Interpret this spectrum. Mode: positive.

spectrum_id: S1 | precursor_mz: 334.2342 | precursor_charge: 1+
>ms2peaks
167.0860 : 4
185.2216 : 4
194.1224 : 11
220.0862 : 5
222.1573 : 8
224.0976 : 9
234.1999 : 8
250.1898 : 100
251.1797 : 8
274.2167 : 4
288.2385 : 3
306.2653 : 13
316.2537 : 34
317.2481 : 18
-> Ion formula C18H33NNaO3+; adduct and structure open. Another ion of the same compound would help confirm this. Confidence 0.97. It comes off at 7.2 min.

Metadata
Source: Homo sapiens
MS platform: LTQ Orbitrap Velos
Sample: treatment: mock infection; time: 3 hours; method: lipidomics, positive mode; material: Calu-3 2B4 cells
Study: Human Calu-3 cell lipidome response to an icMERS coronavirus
